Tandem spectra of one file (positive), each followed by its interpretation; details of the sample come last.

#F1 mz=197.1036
data = [(95.0605,4),(96.0557,6,"C4H6N3+"),(113.0824,36,"C4H9N4+ (loss of C4H4O2)"),(114.0665,6,"C4H8N3O+ (loss of C4H5NO)"),(128.0821,5,"C5H10N3O+ (loss of C3H3NO)"),(137.0824,69,"C6H9N4+ (loss of C2H4O2)"),(138.0665,6,"C6H8N3O+ (loss of C2H5NO)"),(155.0930,57,"C6H11N4O+ (loss of C2H2O)"),(179.0930,100,"C8H11N4O+ (loss of H2O)"),(197.1036,29,"precursor")]
C8H13N4O2+; most likely C8H12N4O2 as [M+H]+. No structure assigned. Observed at 15.0 min.

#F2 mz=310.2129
data = [(56.0501,34,"C3H6N+"),(61.0112,14),(70.0656,100,"C4H8N+"),(72.0812,38,"C4H10N+"),(84.0810,11,"C5H10N+"),(86.0965,15,"C5H12N+"),(98.0603,7,"C5H8NO+"),(104.0531,42),(129.1027,10,"C6H13N2O+"),(147.1136,6,"C6H15N2O2+"),(183.1497,30,"C10H19N2O+"),(211.1444,42,"C11H19N2O2+ (loss of C5H9NO)"),(217.1339,8,"C13H17N2O+ (loss of C3H11NO2)"),(244.1661,19,"C11H22N3O3+ (loss of C5H6)")]
Ion formula C16H28N3O3+; adduct and structure open. Possibly formed in the source. Observed at 3.9 min.

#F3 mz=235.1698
data = [(57.0705,14,"C4H9+"),(105.1138,1),(179.1069,19,"C11H15O2+ (loss of C4H8)"),(235.1698,100,"precursor")]
C15H23O2+; most likely C15H22O2 as [M+H]+. No structure assigned. Observed at 11.1 min.
Possible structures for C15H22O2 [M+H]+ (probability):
3,5-Ditert-butyl-4-hydroxybenzaldehyde, CC(C)(C)c1cc(C=O)cc(C(C)(C)C)c1O (0.44)
1-(4-butoxyphenyl)pentan-1-one, CCCCOc1ccc(C(=O)CCCC)cc1 (0.12)
3,5-Di-tert-butylsalicylaldehyde, CC(C)(C)c1cc(C=O)c(O)c(C(C)(C)C)c1 (0.12)
not listed (0.32)

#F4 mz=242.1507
data = [(70.0656,7,"C4H8N+"),(72.0811,3),(84.0453,3),(84.0810,20,"C5H10N+"),(86.0602,4,"C4H8NO+"),(86.0966,12,"C5H12N+"),(110.0715,5,"C5H8N3+"),(129.1024,65,"C6H13N2O+"),(141.0661,12,"C6H9N2O2+"),(197.1288,5,"C10H17N2O2+ (loss of CH3NO)"),(197.1653,4),(225.1239,100,"C11H17N2O3+ (loss of NH3)"),(225.1565,10),(242.1502,91,"precursor")]
C11H20N3O3+; most likely C11H19N3O3 as [M+H]+. No structure assigned. Observed at 0.8 min.
Possible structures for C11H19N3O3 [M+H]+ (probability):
NCCCCC1NC(=O)C2CC(O)CN2C1=O (in silico) (0.19)
not listed (0.81)

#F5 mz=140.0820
data = [(56.0501,2),(57.0453,4,"C2H5N2+ (loss of C4H5NO)"),(58.0294,11,"C2H4NO+ (loss of C4H6N2)"),(71.0609,4),(72.0448,4),(81.0450,3),(95.0605,4),(97.0763,3),(98.0715,95,"C4H8N3+ (loss of C2H2O)"),(99.0554,36,"C4H7N2O+ (loss of C2H3N)"),(113.0712,4,"C5H9N2O+ (loss of HCN)"),(122.0714,67,"C6H8N3+ (loss of H2O)"),(123.0554,3),(140.0820,100,"precursor")]
Ion formula C6H10N3O+; adduct and structure open. Likely class: Organonitrogen compounds. Observed at 15.0 min.

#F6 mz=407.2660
data = [(70.0656,100,"C4H8N+"),(84.0812,9,"C5H10N+"),(86.0966,15,"C5H12N+"),(151.1234,6,"C9H15N2+"),(169.1341,42,"C9H17N2O+"),(183.1498,46,"C10H19N2O+"),(197.1287,41,"C10H17N2O2+"),(211.1442,33,"C11H19N2O2+"),(264.2079,25,"C15H26N3O+"),(292.2024,79,"C16H26N3O2+"),(294.1825,8,"C15H24N3O3+"),(308.1976,11,"C16H26N3O3+ (loss of C5H9NO)"),(379.2707,6,"C20H35N4O3+ (loss of CO)"),(407.2659,39,"precursor")]
Ion formula C21H35N4O4+; adduct and structure open. Observed at 3.8 min.

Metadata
Source: Bifidobacterium adolescentis
Instrument: Q Exactive
Study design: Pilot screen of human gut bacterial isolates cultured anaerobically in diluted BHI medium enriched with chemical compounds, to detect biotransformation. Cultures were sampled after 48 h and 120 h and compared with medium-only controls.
Sample metadata: method: C18 reverse phase, positive mode, Q Exactive; medium: diluted BHI (5x) with added chemical compounds; extract: methanol-water (1:1); setting: anaerobic culture; time: 48 h
Data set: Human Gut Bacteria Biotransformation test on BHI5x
